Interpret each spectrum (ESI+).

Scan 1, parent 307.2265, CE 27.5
307.227 : 100.0 "precursor" / 81.071 : 33.5 "C6H9+" / 67.055 : 25.3 "C5H7+" / 79.055 : 20.5 "C6H7+" / 97.065 : 19.4 "C6H9O+" / 105.070 : 19.0 "C8H9+" / 275.201 : 19.0 "C18H27O2+ (loss of CH4O)" / 93.070 : 18.9 "C7H9+" / 95.086 : 18.8 "C7H11+" / 69.071 : 15.9 "C5H9+" / 177.055 : 15.4 / 95.050 : 15.2 "C6H7O+" / 55.055 : 14.7 "C4H7+" / 107.050 : 14.2 "C7H7O+" / 91.055 : 13.5 "C7H7+" / 55.019 : 12.4 "C3H3O+" / 107.086 : 10.0 "C8H11+" / 119.086 : 9.5 "C9H11+" / 121.065 : 7.9 "C8H9O+" / 133.102 : 7.9 "C10H13+" / 149.096 : 6.8 "C10H13O+" / 131.085 : 6.5 "C10H11+" / 117.070 : 6.4 "C9H9+" / 109.102 : 6.2 "C8H13+" / 145.029 : 6.1 / 177.128 : 6.1 "C12H17O+" / 83.086 : 6.0 "C6H11+" / 135.117 : 5.7 "C10H15+" / 145.101 : 5.4 "C11H13+" / 159.117 : 5.3 "C12H15+" / 121.101 : 5.1 "C9H13+" / 53.039 : 5.0 "C4H5+" / 147.117 : 4.9 "C11H15+" / 81.034 : 4.8 "C5H5O+" / 97.102 : 4.8 "C7H13+" / 125.096 : 4.3 "C8H13O+"
Call: The ion is C19H31O3+.

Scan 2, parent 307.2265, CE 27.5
107.086 : 100.0 "C8H11+" / 275.201 : 80.0 "C18H27O2+ (loss of CH4O)" / 79.055 : 79.5 "C6H7+" / 81.071 : 65.5 "C6H9+" / 67.055 : 64.4 "C5H7+" / 55.055 : 56.1 "C4H7+" / 93.070 : 54.9 "C7H9+" / 105.070 : 53.2 "C8H9+" / 91.055 : 48.1 "C7H7+" / 125.096 : 38.0 "C8H13O+" / 149.096 : 38.0 "C10H13O+" / 95.086 : 37.6 "C7H11+" / 177.054 : 36.2 / 69.071 : 34.7 "C5H9+" / 119.086 : 30.5 "C9H11+" / 97.102 : 26.4 "C7H13+" / 107.049 : 26.0 "C7H7O+" / 133.101 : 24.9 "C10H13+" / 131.085 : 24.7 "C10H11+" / 145.101 : 24.2 "C11H13+" / 121.101 : 22.8 "C9H13+" / 147.117 : 21.6 "C11H15+" / 145.029 : 20.5 / 203.128 : 20.1 / 76.022 : 19.6 / 83.086 : 19.4 "C6H11+" / 97.065 : 19.3 "C6H9O+" / 98.061 : 19.3 / 307.230 : 19.3 "precursor" / 55.019 : 18.9 "C3H3O+" / 95.050 : 16.4 "C6H7O+" / 109.102 : 16.4 "C8H13+" / 257.190 : 15.9 "C18H25O+ (loss of CH6O2)" / 159.118 : 14.0 "C12H15+" / 135.080 : 13.6 "C9H11O+" / 109.065 : 13.2 "C7H9O+"
Call: The ion is C19H31O3+.

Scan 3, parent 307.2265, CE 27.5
307.227 : 100.0 "precursor" / 275.201 : 58.7 "C18H27O2+ (loss of CH4O)" / 105.070 : 55.8 "C8H9+" / 177.055 : 53.9 / 91.055 : 43.8 "C7H7+" / 93.070 : 41.1 "C7H9+" / 81.071 : 41.0 "C6H9+" / 79.055 : 39.8 "C6H7+" / 119.086 : 38.7 "C9H11+" / 67.055 : 36.8 "C5H7+" / 145.028 : 31.9 / 133.101 : 28.7 "C10H13+" / 109.065 : 28.3 "C7H9O+" / 95.086 : 28.0 "C7H11+" / 147.117 : 28.0 "C11H15+" / 107.086 : 26.0 "C8H11+" / 55.055 : 25.3 "C4H7+" / 151.112 : 23.0 "C10H15O+" / 131.086 : 20.5 "C10H11+" / 145.101 : 20.0 "C11H13+" / 121.101 : 19.9 "C9H13+" / 69.071 : 18.8 "C5H9+" / 71.050 : 16.5 "C4H7O+" / 163.112 : 16.2 "C11H15O+" / 95.050 : 15.2 "C6H7O+" / 123.081 : 14.9 "C8H11O+" / 109.102 : 14.3 "C8H13+" / 76.022 : 13.7 / 117.070 : 13.5 "C9H9+" / 165.127 : 13.1 "C11H17O+" / 135.080 : 12.8 "C9H11O+" / 239.180 : 12.7 "C18H23+ (loss of CH8O3)" / 159.117 : 12.3 "C12H15+" / 121.065 : 12.2 "C8H9O+" / 257.190 : 12.0 "C18H25O+ (loss of CH6O2)" / 137.096 : 11.7 "C9H13O+"
Call: The ion is C19H31O3+.
Structure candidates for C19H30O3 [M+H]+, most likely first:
  CCC=CCC1C(=O)C=CC1CCCCCCCC(=O)OC, p=10%
  something else, p=90%

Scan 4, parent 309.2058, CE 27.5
113.060 : 100.0 "C6H9O2+" / 109.065 : 45.6 "C7H9O+" / 291.196 : 40.6 "C18H27O3+ (loss of H2O)" / 57.034 : 38.8 "C3H5O+" / 67.055 : 35.7 "C5H7+" / 95.050 : 33.9 "C6H7O+" / 85.065 : 33.8 "C5H9O+" / 135.080 : 33.8 "C9H11O+" / 79.055 : 18.2 "C6H7+" / 273.184 : 17.3 "C18H25O2+ (loss of 2 H2O)" / 93.070 : 15.9 "C7H9+" / 91.055 : 15.5 "C7H7+" / 217.158 : 14.1 "C15H21O+ (loss of C3H8O3)" / 81.070 : 13.1 "C6H9+" / 105.070 : 11.2 "C8H9+" / 107.086 : 11.2 "C8H11+" / 131.086 : 9.4 "C10H11+" / 117.070 : 8.6 "C9H9+" / 95.086 : 8.5 "C7H11+" / 161.096 : 6.6 "C11H13O+" / 143.086 : 6.3 "C11H11+" / 55.055 : 5.9 "C4H7+" / 133.101 : 5.9 "C10H13+" / 157.102 : 5.4 "C12H13+" / 55.019 : 5.3 "C3H3O+" / 119.086 : 5.3 "C9H11+" / 71.050 : 4.7 "C4H7O+" / 129.070 : 4.6 "C10H9+" / 149.097 : 4.5 "C10H13O+" / 69.071 : 4.4 "C5H9+" / 145.101 : 4.4 "C11H13+" / 107.050 : 4.1 "C7H7O+" / 199.148 : 4.0 "C15H19+" / 135.118 : 3.9 / 121.102 : 3.7 / 109.101 : 3.6
Call: The ion is C18H29O4+.

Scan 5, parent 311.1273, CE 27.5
137.060 : 100.0 "C8H9O2+" / 251.107 : 98.2 "C17H15O2+ (loss of C2H4O2)" / 219.080 : 74.9 "C16H11O+ (loss of C3H8O3)" / 279.102 : 64.0 "C18H15O3+ (loss of CH4O)" / 191.085 : 58.9 "C15H11+" / 311.128 : 55.0 "precursor" / 187.075 : 34.1 "C12H11O2+" / 247.076 : 31.7 "C17H11O2+ (loss of C2H8O2)" / 190.078 : 26.7 "C15H10+•" / 265.050 : 23.3 / 218.072 : 20.1 "C16H10O+•" / 237.055 : 18.4 "C15H9O3+ (loss of C4H10O)" / 293.044 : 16.2 / 236.083 : 14.5 "C16H12O2+•" / 266.057 : 13.4 / 122.036 : 13.3 "C7H6O2+•" / 264.078 : 11.7 "C17H12O3+•" / 91.055 : 11.3 "C7H7+" / 296.104 : 11.1 "C18H16O4+•" / 159.080 : 10.5 "C11H11O+" / 161.060 : 10.3 "C10H9O2+" / 93.070 : 10.1 "C7H9+" / 235.075 : 9.7 "C16H11O2+ (loss of C3H8O2)" / 281.081 : 9.5 "C17H13O4+ (loss of C2H6)" / 181.065 : 9.3 "C13H9O+" / 253.086 : 9.1 "C16H13O3+ (loss of C3H6O)" / 105.070 : 9.0 "C8H9+" / 121.101 : 9.0 "C9H13+" / 208.089 : 8.5 / 189.070 : 8.3 "C15H9+" / 220.087 : 7.9 / 68.998 : 7.5 "C3HO2+" / 261.091 : 7.5 "C18H13O2+ (loss of CH6O2)" / 129.070 : 7.4 "C10H9+" / 149.059 : 7.0 "C9H9O2+" / 294.051 : 7.0
Call: The ion is C19H19O4+.

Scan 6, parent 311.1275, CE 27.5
137.060 : 100.0 "C8H9O2+" / 251.107 : 90.6 "C17H15O2+ (loss of C2H4O2)" / 219.080 : 70.8 "C16H11O+ (loss of C3H8O3)" / 279.102 : 64.9 "C18H15O3+ (loss of CH4O)" / 311.127 : 59.5 "precursor" / 191.085 : 54.6 "C15H11+" / 190.078 : 29.9 "C15H10+•" / 247.076 : 29.8 "C17H11O2+ (loss of C2H8O2)" / 187.075 : 28.4 "C12H11O2+" / 93.070 : 24.4 "C7H9+" / 121.101 : 17.6 "C9H13+" / 236.083 : 16.4 "C16H12O2+•" / 218.073 : 16.2 "C16H10O+•" / 296.104 : 12.7 "C18H16O4+•" / 161.060 : 12.2 "C10H9O2+" / 79.055 : 12.0 "C6H7+" / 91.055 : 11.8 "C7H7+" / 122.036 : 11.4 "C7H6O2+•" / 264.078 : 11.0 "C17H12O3+•" / 105.070 : 10.9 "C8H9+" / 281.081 : 10.7 "C17H13O4+ (loss of C2H6)" / 235.076 : 10.5 "C16H11O2+ (loss of C3H8O2)" / 220.087 : 8.6 / 159.081 : 8.3 "C11H11O+" / 155.049 : 8.1 "C11H7O+" / 189.070 : 8.0 "C15H9+" / 253.086 : 8.0 "C16H13O3+ (loss of C3H6O)" / 208.088 : 7.6 / 207.081 : 7.2 "C15H11O+" / 149.096 : 7.0 "C10H13O+" / 94.042 : 6.3 / 107.086 : 5.9 "C8H11+" / 280.108 : 5.5 / 81.071 : 5.4 "C6H9+" / 109.065 : 5.4 "C7H9O+" / 149.060 : 5.3 "C9H9O2+"
Call: The ion is C19H19O4+.

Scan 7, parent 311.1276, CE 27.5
137.060 : 100.0 "C8H9O2+" / 251.107 : 82.0 "C17H15O2+ (loss of C2H4O2)" / 219.080 : 67.1 "C16H11O+ (loss of C3H8O3)" / 279.102 : 63.1 "C18H15O3+ (loss of CH4O)" / 311.127 : 57.1 "precursor" / 191.085 : 51.0 "C15H11+" / 121.101 : 32.0 "C9H13+" / 93.070 : 31.5 "C7H9+" / 247.075 : 30.1 "C17H11O2+ (loss of C2H8O2)" / 190.078 : 29.0 "C15H10+•" / 187.075 : 24.3 "C12H11O2+" / 79.055 : 16.8 "C6H7+" / 218.072 : 16.4 "C16H10O+•" / 236.083 : 14.9 "C16H12O2+•" / 91.055 : 13.9 "C7H7+" / 122.036 : 13.8 "C7H6O2+•" / 105.070 : 13.7 "C8H9+" / 161.060 : 12.3 "C10H9O2+" / 296.104 : 12.1 "C18H16O4+•" / 264.078 : 11.9 "C17H12O3+•" / 107.086 : 10.9 "C8H11+" / 281.081 : 10.6 "C17H13O4+ (loss of C2H6)" / 235.075 : 10.2 "C16H11O2+ (loss of C3H8O2)" / 159.080 : 9.9 "C11H11O+" / 155.049 : 8.6 "C11H7O+" / 207.080 : 8.1 "C15H11O+" / 208.089 : 7.0 / 220.087 : 6.9 / 253.086 : 6.7 "C16H13O3+ (loss of C3H6O)" / 189.071 : 6.4 "C15H9+" / 280.108 : 6.4 / 94.042 : 6.2 / 133.064 : 6.1 "C9H9O+" / 149.060 : 6.0 "C9H9O2+" / 69.034 : 5.2 "C4H5O+" / 261.091 : 5.2 "C18H13O2+ (loss of CH6O2)"
Call: The ion is C19H19O4+.

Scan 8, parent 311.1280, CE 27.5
137.060 : 100.0 "C8H9O2+" / 251.107 : 86.7 "C17H15O2+ (loss of C2H4O2)" / 219.081 : 71.4 "C16H11O+ (loss of C3H8O3)" / 279.102 : 67.2 "C18H15O3+ (loss of CH4O)" / 311.127 : 55.9 "precursor" / 191.086 : 52.9 "C15H11+" / 93.070 : 40.9 "C7H9+" / 121.101 : 34.7 "C9H13+" / 247.075 : 28.1 "C17H11O2+ (loss of C2H8O2)" / 187.076 : 28.0 "C12H11O2+" / 190.078 : 27.6 "C15H10+•" / 91.055 : 26.2 "C7H7+" / 119.086 : 22.1 "C9H11+" / 79.055 : 16.5 "C6H7+" / 218.073 : 16.2 "C16H10O+•" / 105.070 : 15.4 "C8H9+" / 122.036 : 14.9 "C7H6O2+•" / 161.060 : 14.9 "C10H9O2+" / 236.084 : 13.5 "C16H12O2+•" / 85.029 : 11.8 "C4H5O2+" / 69.034 : 11.3 "C4H5O+" / 281.081 : 11.3 "C17H13O4+ (loss of C2H6)" / 147.080 : 10.9 "C10H11O+" / 235.075 : 10.9 "C16H11O2+ (loss of C3H8O2)" / 296.104 : 10.6 "C18H16O4+•" / 81.071 : 10.3 "C6H9+" / 264.078 : 10.0 "C17H12O3+•" / 149.096 : 9.7 "C10H13O+" / 159.080 : 9.4 "C11H11O+" / 207.080 : 8.7 "C15H11O+" / 280.109 : 8.2 / 81.034 : 7.8 "C5H5O+" / 189.070 : 7.7 "C15H9+" / 220.087 : 7.6 / 129.070 : 7.5 "C10H9+" / 208.088 : 7.5
Call: The ion is C19H19O4+.

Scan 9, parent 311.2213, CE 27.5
293.211 : 100.0 "C18H29O3+ (loss of H2O)" / 119.086 : 34.6 "C9H11+" / 91.055 : 24.2 "C7H7+" / 55.055 : 18.5 "C4H7+" / 93.070 : 17.2 "C7H9+" / 147.080 : 14.8 "C10H11O+" / 209.117 : 12.6 "C12H17O3+" / 71.086 : 11.5 "C5H11+" / 67.055 : 11.3 "C5H7+" / 81.071 : 10.7 "C6H9+" / 79.055 : 10.6 "C6H7+" / 97.102 : 10.3 "C7H13+" / 95.086 : 9.0 "C7H11+" / 83.086 : 8.5 "C6H11+" / 237.112 : 8.4 / 85.029 : 8.3 "C4H5O2+" / 117.070 : 7.8 "C9H9+" / 121.065 : 7.8 "C8H9O+" / 125.096 : 7.4 "C8H13O+" / 83.050 : 6.3 "C5H7O+" / 275.200 : 6.3 "C18H27O2+ (loss of 2 H2O)" / 107.086 : 6.2 "C8H11+" / 99.081 : 5.8 "C6H11O+" / 105.070 : 5.6 "C8H9+" / 95.050 : 5.5 "C6H7O+" / 69.071 : 5.1 "C5H9+" / 121.101 : 5.0 "C9H13+" / 107.049 : 4.5 "C7H7O+" / 135.081 : 4.5 "C9H11O+" / 57.071 : 4.4 "C4H9+" / 111.044 : 4.0 "C6H7O2+" / 137.096 : 3.6 / 165.091 : 3.6 / 294.215 : 3.3 / 55.019 : 3.2 / 69.034 : 3.2
Call: The ion is C18H31O4+.

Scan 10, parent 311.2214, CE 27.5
107.086 : 100.0 "C8H11+" / 119.086 : 91.4 "C9H11+" / 91.055 : 85.9 "C7H7+" / 125.096 : 77.5 "C8H13O+" / 81.071 : 75.3 "C6H9+" / 93.071 : 70.2 "C7H9+" / 79.055 : 68.4 "C6H7+" / 55.055 : 63.6 "C4H7+" / 275.200 : 61.2 "C18H27O2+ (loss of 2 H2O)" / 67.055 : 52.8 "C5H7+" / 147.081 : 44.7 "C10H11O+" / 83.050 : 43.0 "C5H7O+" / 293.212 : 42.9 "C18H29O3+ (loss of H2O)" / 97.065 : 41.2 "C6H9O+" / 95.086 : 40.6 "C7H11+" / 83.086 : 40.0 "C6H11+" / 97.102 : 38.6 "C7H13+" / 105.070 : 35.7 "C8H9+" / 69.071 : 32.4 "C5H9+" / 55.019 : 32.0 "C3H3O+" / 189.112 : 29.4 "C9H17O4+" / 117.070 : 25.6 "C9H9+" / 85.029 : 25.0 "C4H5O2+" / 95.050 : 23.4 "C6H7O+" / 121.101 : 20.3 "C9H13+" / 153.127 : 18.8 "C10H17O+" / 109.102 : 18.7 "C8H13+" / 71.050 : 18.3 "C4H7O+" / 223.133 : 17.5 "C13H19O3+ (loss of C5H12O)" / 109.065 : 16.5 "C7H9O+" / 163.112 : 15.9 "C11H15O+" / 147.117 : 15.8 "C11H15+" / 69.903 : 15.6 / 149.096 : 14.8 "C10H13O+" / 111.045 : 14.5 "C6H7O2+" / 145.101 : 14.4 "C11H13+"
Call: The ion is C18H31O4+.

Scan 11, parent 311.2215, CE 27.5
119.086 : 100.0 "C9H11+" / 81.071 : 96.9 "C6H9+" / 91.055 : 93.0 "C7H7+" / 93.070 : 81.7 "C7H9+" / 67.055 : 78.8 "C5H7+" / 95.086 : 67.4 "C7H11+" / 69.071 : 61.0 "C5H9+" / 79.055 : 54.0 "C6H7+" / 275.201 : 52.0 "C18H27O2+ (loss of 2 H2O)" / 105.070 : 45.8 "C8H9+" / 147.081 : 43.7 "C10H11O+" / 293.211 : 35.6 "C18H29O3+ (loss of H2O)" / 109.102 : 34.3 "C8H13+" / 95.050 : 33.9 "C6H7O+" / 147.117 : 31.0 "C11H15+" / 55.055 : 30.7 "C4H7+" / 107.086 : 25.4 "C8H11+" / 123.081 : 25.4 "C8H11O+" / 83.050 : 25.3 "C5H7O+" / 85.029 : 24.5 "C4H5O2+" / 117.070 : 24.1 "C9H9+" / 121.102 : 23.5 "C9H13+" / 133.101 : 20.5 "C10H13+" / 121.065 : 19.3 "C8H9O+" / 135.081 : 18.9 "C9H11O+" / 55.019 : 18.4 "C3H3O+" / 57.071 : 17.2 "C4H9+" / 209.117 : 17.1 "C12H17O3+" / 237.112 : 15.9 / 69.034 : 15.6 "C4H5O+" / 123.117 : 15.1 "C9H15+" / 111.044 : 15.0 "C6H7O2+" / 135.117 : 15.0 "C10H15+" / 131.086 : 14.9 "C10H11+" / 137.096 : 14.7 "C9H13O+" / 97.065 : 14.5 "C6H9O+"
Call: The ion is C18H31O4+.
Structure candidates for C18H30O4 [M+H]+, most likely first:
  Sterebin A, CC(=O)C=CC1C(C)(O)C(O)C(O)C2C(C)(C)CCCC21C, p=24%
  something else, p=76%

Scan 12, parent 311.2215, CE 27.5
119.086 : 100.0 "C9H11+" / 91.055 : 69.9 "C7H7+" / 293.211 : 56.6 "C18H29O3+ (loss of H2O)" / 93.070 : 52.4 "C7H9+" / 147.080 : 41.2 "C10H11O+" / 85.029 : 29.0 "C4H5O2+" / 67.055 : 22.0 "C5H7+" / 79.055 : 22.0 "C6H7+" / 237.112 : 19.2 / 95.086 : 17.6 "C7H11+" / 117.070 : 17.6 "C9H9+" / 81.071 : 17.5 "C6H9+" / 55.055 : 17.4 "C4H7+" / 209.117 : 17.4 "C12H17O3+" / 105.070 : 13.4 "C8H9+" / 57.071 : 12.7 "C4H9+" / 121.102 : 12.2 "C9H13+" / 107.086 : 12.1 "C8H11+" / 95.050 : 12.0 "C6H7O+" / 165.091 : 11.5 "C10H13O2+" / 121.065 : 11.4 "C8H9O+" / 83.050 : 10.3 "C5H7O+" / 69.071 : 10.2 "C5H9+" / 111.044 : 9.1 "C6H7O2+" / 69.034 : 8.9 "C4H5O+" / 71.086 : 8.8 "C5H11+" / 109.102 : 8.0 "C8H13+" / 57.034 : 7.6 "C3H5O+" / 83.086 : 7.5 "C6H11+" / 97.102 : 7.4 "C7H13+" / 109.065 : 7.2 "C7H9O+" / 137.096 : 7.1 "C9H13O+" / 129.070 : 7.0 "C10H9+" / 55.019 : 6.7 "C3H3O+" / 135.080 : 6.4 "C9H11O+" / 97.029 : 6.0 "C5H5O2+"
Call: The ion is C18H31O4+.

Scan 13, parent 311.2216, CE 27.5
95.050 : 100.0 "C6H7O+" / 275.201 : 94.9 "C18H27O2+ (loss of 2 H2O)" / 223.133 : 89.8 "C13H19O3+ (loss of C5H12O)" / 209.117 : 88.1 "C12H17O3+" / 119.086 : 80.6 "C9H11+" / 293.211 : 74.6 "C18H29O3+ (loss of H2O)" / 55.055 : 68.1 "C4H7+" / 93.070 : 66.2 "C7H9+" / 237.112 : 64.6 / 91.055 : 63.0 "C7H7+" / 111.044 : 60.3 "C6H7O2+" / 79.055 : 53.9 "C6H7+" / 83.050 : 51.5 "C5H7O+" / 107.086 : 50.2 "C8H11+" / 149.096 : 48.2 "C10H13O+" / 163.112 : 44.2 "C11H15O+" / 67.055 : 44.1 "C5H7+" / 81.071 : 41.3 "C6H9+" / 83.086 : 37.1 "C6H11+" / 147.080 : 33.5 "C10H11O+" / 125.096 : 29.1 "C8H13O+" / 55.019 : 27.6 "C3H3O+" / 105.070 : 27.4 "C8H9+" / 95.086 : 26.7 "C7H11+" / 121.101 : 26.3 "C9H13+" / 57.071 : 26.0 "C4H9+" / 97.102 : 25.9 "C7H13+" / 145.101 : 25.2 "C11H13+" / 189.112 : 25.1 "C9H17O4+" / 181.122 : 22.1 "C11H17O2+" / 85.029 : 20.6 "C4H5O2+" / 69.071 : 20.2 "C5H9+" / 107.049 : 20.1 "C7H7O+" / 131.086 : 19.7 "C10H11+" / 117.070 : 18.7 "C9H9+" / 111.081 : 18.1 "C7H11O+"
Call: The ion is C18H31O4+.

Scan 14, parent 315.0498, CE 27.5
315.050 : 100.0 "precursor" / 203.034 : 67.9 "C11H7O4+" / 175.039 : 24.9 "C10H7O3+" / 147.044 : 18.9 "C9H7O2+" / 68.998 : 8.3 "C3HO2+" / 111.008 : 5.7 "C5H3O3+" / 259.060 : 3.6 "C14H11O5+ (loss of C2O2)" / 287.055 : 3.1 "C15H11O6+ (loss of CO)" / 213.055 : 2.6 / 153.018 : 2.3 / 241.049 : 2.2 / 177.055 : 1.9 / 189.055 : 1.7 / 159.044 : 1.6 / 185.060 : 1.6 / 269.045 : 1.5
Call: The ion is C16H11O7+.

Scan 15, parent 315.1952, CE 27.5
297.185 : 100.0 "C20H25O2+ (loss of H2O)" / 315.196 : 97.3 "precursor" / 56.966 : 79.2 / 146.996 : 55.3 / 121.101 : 37.9 "C9H13+" / 143.086 : 37.6 "C11H11+" / 237.164 : 36.3 "C18H21+ (loss of C2H6O3)" / 107.086 : 34.6 "C8H11+" / 133.101 : 34.4 "C10H13+" / 119.086 : 33.3 "C9H11+" / 93.071 : 29.8 "C7H9+" / 145.101 : 29.7 "C11H13+" / 195.117 : 27.1 "C15H15+" / 269.189 : 26.2 "C19H25O+ (loss of CH2O2)" / 105.070 : 25.1 "C8H9+" / 287.200 : 25.0 / 91.055 : 24.5 "C7H7+" / 157.101 : 22.9 "C12H13+" / 159.117 : 21.0 "C12H15+" / 171.117 : 21.0 "C13H15+" / 117.070 : 20.3 "C9H9+" / 197.132 : 20.2 "C15H17+" / 128.986 : 19.3 / 181.101 : 19.2 "C14H13+" / 131.086 : 18.6 "C10H11+" / 183.117 : 18.2 "C14H15+" / 169.101 : 17.4 "C13H13+" / 209.132 : 17.3 "C16H17+" / 255.176 : 17.0 / 135.117 : 15.9 "C10H15+" / 227.179 : 15.8 "C17H23+ (loss of C3H4O3)" / 135.081 : 15.0 "C9H11O+" / 165.007 : 14.8 / 95.086 : 14.7 "C7H11+" / 81.070 : 14.3 "C6H9+" / 155.085 : 13.5 "C12H11+"
Call: The ion is C20H27O3+.

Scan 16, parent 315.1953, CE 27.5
315.196 : 100.0 "precursor" / 159.117 : 82.2 "C12H15+" / 121.101 : 57.6 "C9H13+" / 105.070 : 55.7 "C8H9+" / 91.055 : 43.6 "C7H7+" / 107.086 : 43.5 "C8H11+" / 297.185 : 39.9 "C20H25O2+ (loss of H2O)" / 119.086 : 38.3 "C9H11+" / 131.085 : 36.4 "C10H11+" / 117.070 : 34.5 "C9H9+" / 93.070 : 30.9 "C7H9+" / 187.112 : 30.9 "C13H15O+" / 79.055 : 30.0 "C6H7+" / 129.070 : 27.4 "C10H9+" / 81.071 : 26.6 "C6H9+" / 143.086 : 26.1 "C11H11+" / 169.101 : 25.9 "C13H13+" / 269.189 : 24.7 "C19H25O+ (loss of CH2O2)" / 145.101 : 24.1 "C11H13+" / 133.101 : 23.0 "C10H13+" / 237.164 : 21.7 "C18H21+ (loss of C2H6O3)" / 157.101 : 21.5 "C12H13+" / 123.117 : 20.4 "C9H15+" / 135.080 : 20.1 "C9H11O+" / 85.066 : 19.2 "C5H9O+" / 255.173 : 18.9 / 171.117 : 16.0 "C13H15+" / 95.086 : 15.5 "C7H11+" / 161.096 : 15.2 "C11H13O+" / 173.096 : 14.7 "C12H13O+" / 159.081 : 14.0 "C11H11O+" / 181.101 : 13.6 "C14H13+" / 67.055 : 13.2 "C5H7+" / 279.174 : 13.0 "C20H23O+ (loss of 2 H2O)" / 69.938 : 12.7 / 133.065 : 12.3 "C9H9O+"
Call: The ion is C20H27O3+.

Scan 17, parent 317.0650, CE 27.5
317.065 : 100.0 "precursor" / 302.042 : 65.5 "C15H10O7+•" / 301.034 : 20.4 "C15H9O7+ (loss of CH4)" / 153.018 : 11.9 "C7H5O4+" / 274.047 : 10.5 "C14H10O6+•" / 228.042 : 7.2 "C13H8O4+•" / 229.050 : 7.1 "C13H9O4+ (loss of C3H4O3)" / 285.039 : 6.4 "C15H9O6+ (loss of CH4O)" / 245.044 : 5.5 "C13H9O5+ (loss of C3H4O2)" / 137.023 : 4.6 "C7H5O3+" / 257.044 : 4.2 "C14H9O5+ (loss of C2H4O2)" / 217.050 : 3.2 "C12H9O4+" / 92.026 : 2.3 / 246.052 : 2.3 / 273.039 : 2.3 "C14H9O6+ (loss of C2H4O)" / 200.047 : 2.2 / 110.037 : 1.9 / 203.034 : 1.9 "C11H7O4+" / 93.034 : 1.8 / 121.029 : 1.6 / 165.055 : 1.6
Call: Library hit: 3-O-methylquercetin; C16H12O7; [M+H]+; c1(-c2oc3cc(O)cc(O)c3c(=O)c2OC)ccc(O)c(O)c1. The spectrum does not separate it from Azaleatin (COc1cc(O)cc2oc(-c3ccc(O)c(O)c3)c(O)c(=O)c12).

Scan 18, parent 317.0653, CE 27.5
317.065 : 100.0 "precursor" / 302.042 : 38.7 "C15H10O7+•" / 153.018 : 17.0 "C7H5O4+" / 274.047 : 8.8 "C14H10O6+•" / 229.049 : 8.4 "C13H9O4+ (loss of C3H4O3)" / 301.034 : 8.1 "C15H9O7+ (loss of CH4)" / 285.039 : 6.7 "C15H9O6+ (loss of CH4O)" / 228.042 : 5.3 "C13H8O4+•" / 257.044 : 4.9 "C14H9O5+ (loss of C2H4O2)" / 245.044 : 4.7 "C13H9O5+ (loss of C3H4O2)" / 273.039 : 4.1 "C14H9O6+ (loss of C2H4O)" / 137.023 : 3.4 "C7H5O3+" / 217.050 : 3.2 "C12H9O4+" / 92.026 : 3.1 / 246.052 : 2.8 / 121.029 : 2.5 "C7H5O2+" / 93.034 : 2.4 "C6H5O+" / 289.035 : 2.3 "C14H9O7+ (loss of C2H4)" / 165.055 : 1.6 "C9H9O3+" / 200.047 : 1.6 / 201.055 : 1.6 "C12H9O3+" / 68.999 : 1.5 / 203.034 : 1.5 / 139.039 : 1.4 / 151.039 : 1.3 / 126.031 : 1.2 / 163.039 : 1.2 / 219.029 : 1.2 / 123.045 : 1.1 / 231.030 : 1.1 / 165.019 : 1.0 / 256.038 : 1.0 / 303.046 : 1.0 / 218.058 : 0.9 / 107.050 : 0.8 / 187.040 : 0.8
Call: The ion is C16H13O7+.

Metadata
Study organism: Albizia julibrissin
Acquired on: Q Exactive
Data set: Reference metabolome of Albizia julibrissin, several tissues, redundant spectra removed
